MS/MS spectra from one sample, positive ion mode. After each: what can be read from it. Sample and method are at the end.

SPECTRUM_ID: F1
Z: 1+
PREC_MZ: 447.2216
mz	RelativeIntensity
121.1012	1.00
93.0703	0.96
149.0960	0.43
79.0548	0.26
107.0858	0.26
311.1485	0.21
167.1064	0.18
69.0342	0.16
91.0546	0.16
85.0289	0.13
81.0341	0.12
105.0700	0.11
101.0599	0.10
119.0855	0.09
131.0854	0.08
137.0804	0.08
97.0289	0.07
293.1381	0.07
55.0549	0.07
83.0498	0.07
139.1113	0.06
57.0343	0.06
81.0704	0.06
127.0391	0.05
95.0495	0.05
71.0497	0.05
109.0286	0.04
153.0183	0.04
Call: C21H35O10+; most likely C21H34O10 as [M+H]+. No structure assigned. Likely class: Saccharolipids. (p = 0.82). Energy setting: 27.5.
Peaks:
  55.0549 C4H7+
  57.0343 C3H5O+
  69.0342 C4H5O+
  71.0497 C4H7O+
  79.0548 C6H7+
  81.0341 C5H5O+
  81.0704 C6H9+
  83.0498 C5H7O+
  85.0289 C4H5O2+
  91.0546 C7H7+
  93.0703 C7H9+
  95.0495 C6H7O+
  97.0289 C5H5O2+
  101.0599 C5H9O2+
  105.0700 C8H9+
  107.0858 C8H11+
  109.0286 C6H5O2+
  119.0855 C9H11+
  121.1012 C9H13+
  127.0391 C6H7O3+
  131.0854 C10H11+
  137.0804 C5H13O4+
  139.1113 C9H15O+
  149.0960 C10H13O+
  167.1064 C10H15O2+
  311.1485 C16H23O6+ (C5H12O4 lost)

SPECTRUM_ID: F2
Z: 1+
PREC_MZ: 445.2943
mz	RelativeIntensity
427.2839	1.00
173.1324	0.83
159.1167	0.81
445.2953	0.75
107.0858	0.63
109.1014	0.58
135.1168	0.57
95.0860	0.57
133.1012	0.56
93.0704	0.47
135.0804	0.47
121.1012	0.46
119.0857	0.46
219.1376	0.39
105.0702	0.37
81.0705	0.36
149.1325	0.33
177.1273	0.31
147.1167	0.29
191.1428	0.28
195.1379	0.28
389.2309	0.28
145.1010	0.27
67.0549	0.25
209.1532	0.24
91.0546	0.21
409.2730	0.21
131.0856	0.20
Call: Composition C27H41O5+; not identified further. (p = 0.99). Energy setting: 27.5.
Peaks:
  67.0549 C5H7+
  81.0705 C6H9+
  91.0546 C7H7+
  93.0704 C7H9+
  95.0860 C7H11+
  105.0702 C8H9+
  107.0858 C8H11+
  109.1014 C8H13+
  119.0857 C9H11+
  121.1012 C9H13+
  131.0856 C10H11+
  133.1012 C10H13+
  135.0804 C9H11O+
  135.1168 C10H15+
  145.1010 C11H13+
  147.1167 C11H15+
  149.1325 C11H17+
  159.1167 C12H15+
  173.1324 C13H17+
  177.1273 C12H17O+
  191.1428 C13H19O+
  195.1379 C12H19O2+
  209.1532 C13H21O2+
  219.1376 C14H19O2+
  409.2730 C27H37O3+ (2 H2O lost)
  427.2839 C27H39O4+ (H2O lost)
  445.2953 C27H41O5+ (precursor)

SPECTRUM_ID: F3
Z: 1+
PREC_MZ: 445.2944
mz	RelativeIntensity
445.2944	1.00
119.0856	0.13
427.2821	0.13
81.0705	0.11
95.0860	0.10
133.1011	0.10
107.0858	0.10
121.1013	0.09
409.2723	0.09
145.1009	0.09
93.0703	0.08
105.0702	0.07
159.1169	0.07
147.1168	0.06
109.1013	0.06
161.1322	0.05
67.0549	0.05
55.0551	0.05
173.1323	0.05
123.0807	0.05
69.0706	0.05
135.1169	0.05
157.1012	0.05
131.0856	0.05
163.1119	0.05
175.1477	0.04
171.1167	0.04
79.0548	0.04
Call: Composition C27H41O5+; not identified further. (p = 1.00). Energy setting: 27.5.
Peaks:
  55.0551 C4H7+
  67.0549 C5H7+
  69.0706 C5H9+
  79.0548 C6H7+
  81.0705 C6H9+
  93.0703 C7H9+
  95.0860 C7H11+
  105.0702 C8H9+
  107.0858 C8H11+
  109.1013 C8H13+
  119.0856 C9H11+
  121.1013 C9H13+
  123.0807 C8H11O+
  131.0856 C10H11+
  133.1011 C10H13+
  135.1169 C10H15+
  145.1009 C11H13+
  147.1168 C11H15+
  157.1012 C12H13+
  159.1169 C12H15+
  161.1322 C12H17+
  163.1119 C11H15O+
  171.1167 C13H15+
  173.1323 C13H17+
  175.1477 C13H19+
  445.2944 C27H41O5+ (precursor)

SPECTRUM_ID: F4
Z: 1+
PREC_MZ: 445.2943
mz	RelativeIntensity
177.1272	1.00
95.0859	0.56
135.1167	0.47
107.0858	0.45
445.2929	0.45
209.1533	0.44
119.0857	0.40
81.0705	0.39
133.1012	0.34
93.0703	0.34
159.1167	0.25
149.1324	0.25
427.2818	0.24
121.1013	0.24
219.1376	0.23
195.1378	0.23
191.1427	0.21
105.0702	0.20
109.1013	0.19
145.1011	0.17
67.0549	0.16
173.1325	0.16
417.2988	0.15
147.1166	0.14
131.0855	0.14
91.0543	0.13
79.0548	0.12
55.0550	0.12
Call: Composition C27H41O5+; not identified further. (p = 0.98). Energy setting: 27.5.
Peaks:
  55.0550 C4H7+
  67.0549 C5H7+
  79.0548 C6H7+
  81.0705 C6H9+
  91.0543 C7H7+
  93.0703 C7H9+
  95.0859 C7H11+
  105.0702 C8H9+
  107.0858 C8H11+
  109.1013 C8H13+
  119.0857 C9H11+
  121.1013 C9H13+
  131.0855 C10H11+
  133.1012 C10H13+
  135.1167 C10H15+
  145.1011 C11H13+
  147.1166 C11H15+
  149.1324 C11H17+
  159.1167 C12H15+
  173.1325 C13H17+
  177.1272 C12H17O+
  191.1427 C13H19O+
  195.1378 C12H19O2+
  209.1533 C13H21O2+
  219.1376 C14H19O2+
  445.2929 C27H41O5+ (precursor)

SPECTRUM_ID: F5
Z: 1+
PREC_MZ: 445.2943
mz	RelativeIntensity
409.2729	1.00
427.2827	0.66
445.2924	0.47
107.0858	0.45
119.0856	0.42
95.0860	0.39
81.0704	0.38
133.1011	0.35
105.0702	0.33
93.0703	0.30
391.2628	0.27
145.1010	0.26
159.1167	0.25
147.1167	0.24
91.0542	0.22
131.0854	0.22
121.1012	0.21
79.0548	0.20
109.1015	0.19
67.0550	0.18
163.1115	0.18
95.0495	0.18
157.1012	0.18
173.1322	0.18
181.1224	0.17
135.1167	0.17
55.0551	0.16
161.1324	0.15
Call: Composition C27H41O5+; not identified further. (p = 1.00). Energy setting: 27.5.
Peaks:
  55.0551 C4H7+
  67.0550 C5H7+
  79.0548 C6H7+
  81.0704 C6H9+
  91.0542 C7H7+
  93.0703 C7H9+
  95.0495 C6H7O+
  95.0860 C7H11+
  105.0702 C8H9+
  107.0858 C8H11+
  109.1015 C8H13+
  119.0856 C9H11+
  121.1012 C9H13+
  131.0854 C10H11+
  133.1011 C10H13+
  135.1167 C10H15+
  145.1010 C11H13+
  147.1167 C11H15+
  157.1012 C12H13+
  159.1167 C12H15+
  161.1324 C12H17+
  163.1115 C11H15O+
  173.1322 C13H17+
  181.1224 C11H17O2+
  391.2628 C27H35O2+ (3 H2O lost)
  409.2729 C27H37O3+ (2 H2O lost)
  445.2924 C27H41O5+ (precursor)

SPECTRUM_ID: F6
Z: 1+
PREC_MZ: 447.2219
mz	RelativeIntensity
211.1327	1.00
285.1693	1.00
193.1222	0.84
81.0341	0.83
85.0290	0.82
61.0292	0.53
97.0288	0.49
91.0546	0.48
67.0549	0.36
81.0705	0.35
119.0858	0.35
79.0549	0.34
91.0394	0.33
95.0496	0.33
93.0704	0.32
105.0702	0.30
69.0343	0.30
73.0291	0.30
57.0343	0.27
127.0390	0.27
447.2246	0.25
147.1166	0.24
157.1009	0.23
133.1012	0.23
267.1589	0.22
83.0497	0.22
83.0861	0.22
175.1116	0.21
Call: Composition C21H35O10+; not identified further. (p = 0.99). Energy setting: 27.5.
Peaks:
  57.0343 C3H5O+
  61.0292 C2H5O2+
  67.0549 C5H7+
  69.0343 C4H5O+
  73.0291 C3H5O2+
  79.0549 C6H7+
  81.0341 C5H5O+
  81.0705 C6H9+
  83.0497 C5H7O+
  83.0861 C6H11+
  85.0290 C4H5O2+
  91.0394 C3H7O3+
  91.0546 C7H7+
  93.0704 C7H9+
  95.0496 C6H7O+
  97.0288 C5H5O2+
  105.0702 C8H9+
  119.0858 C9H11+
  127.0390 C6H7O3+
  133.1012 C10H13+
  147.1166 C11H15+
  157.1009 C12H13+
  175.1116 C12H15O+
  193.1222 C12H17O2+
  211.1327 C12H19O3+
  267.1589 C15H23O4+ (C6H12O6 lost)
  285.1693 C15H25O5+ (C6H10O5 lost)
  447.2246 C21H35O10+ (precursor)

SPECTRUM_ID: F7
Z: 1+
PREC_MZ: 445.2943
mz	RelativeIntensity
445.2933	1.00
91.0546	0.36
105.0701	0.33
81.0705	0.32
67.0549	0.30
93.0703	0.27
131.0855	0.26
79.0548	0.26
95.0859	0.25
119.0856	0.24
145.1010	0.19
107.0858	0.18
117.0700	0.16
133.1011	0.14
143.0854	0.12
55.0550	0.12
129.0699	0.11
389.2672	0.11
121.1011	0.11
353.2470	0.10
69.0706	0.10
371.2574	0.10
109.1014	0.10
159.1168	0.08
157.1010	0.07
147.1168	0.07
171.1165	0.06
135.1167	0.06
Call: Composition C27H41O5+; not identified further. (p = 0.99). Energy setting: 27.5.
Peaks:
  55.0550 C4H7+
  67.0549 C5H7+
  69.0706 C5H9+
  79.0548 C6H7+
  81.0705 C6H9+
  91.0546 C7H7+
  93.0703 C7H9+
  95.0859 C7H11+
  105.0701 C8H9+
  107.0858 C8H11+
  109.1014 C8H13+
  117.0700 C9H9+
  119.0856 C9H11+
  121.1011 C9H13+
  129.0699 C10H9+
  131.0855 C10H11+
  133.1011 C10H13+
  135.1167 C10H15+
  143.0854 C11H11+
  145.1010 C11H13+
  147.1168 C11H15+
  157.1010 C12H13+
  159.1168 C12H15+
  171.1165 C13H15+
  353.2470 C24H33O2+ (C3H8O3 lost)
  371.2574 C24H35O3+ (C3H6O2 lost)
  445.2933 C27H41O5+ (precursor)

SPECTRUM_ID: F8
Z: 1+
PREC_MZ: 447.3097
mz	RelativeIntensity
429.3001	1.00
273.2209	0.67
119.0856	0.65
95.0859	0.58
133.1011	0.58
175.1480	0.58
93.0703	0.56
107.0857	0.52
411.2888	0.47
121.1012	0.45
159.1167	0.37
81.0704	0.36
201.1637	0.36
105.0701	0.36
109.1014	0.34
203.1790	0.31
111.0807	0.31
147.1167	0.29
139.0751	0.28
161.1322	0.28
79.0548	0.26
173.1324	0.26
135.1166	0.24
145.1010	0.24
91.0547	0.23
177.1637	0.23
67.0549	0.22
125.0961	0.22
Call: Composition C27H43O5+; not identified further. (p = 1.00). Energy setting: 27.5.
Peaks:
  67.0549 C5H7+
  79.0548 C6H7+
  81.0704 C6H9+
  91.0547 C7H7+
  93.0703 C7H9+
  95.0859 C7H11+
  105.0701 C8H9+
  107.0857 C8H11+
  109.1014 C8H13+
  111.0807 C7H11O+
  119.0856 C9H11+
  121.1012 C9H13+
  125.0961 C8H13O+
  133.1011 C10H13+
  135.1166 C10H15+
  139.0751 C8H11O2+
  145.1010 C11H13+
  147.1167 C11H15+
  159.1167 C12H15+
  161.1322 C12H17+
  173.1324 C13H17+
  175.1480 C13H19+
  177.1637 C13H21+
  201.1637 C15H21+
  203.1790 C15H23+
  273.2209 C19H29O+ (C8H14O4 lost)
  411.2888 C27H39O3+ (2 H2O lost)
  429.3001 C27H41O4+ (H2O lost)

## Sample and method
Study organism: Quercus aliena var. acutiserrata
Instrument: Q Exactive
Data set: Reference metabolome of Quercus aliena var. acutiserrata, several tissues, redundant spectra removed
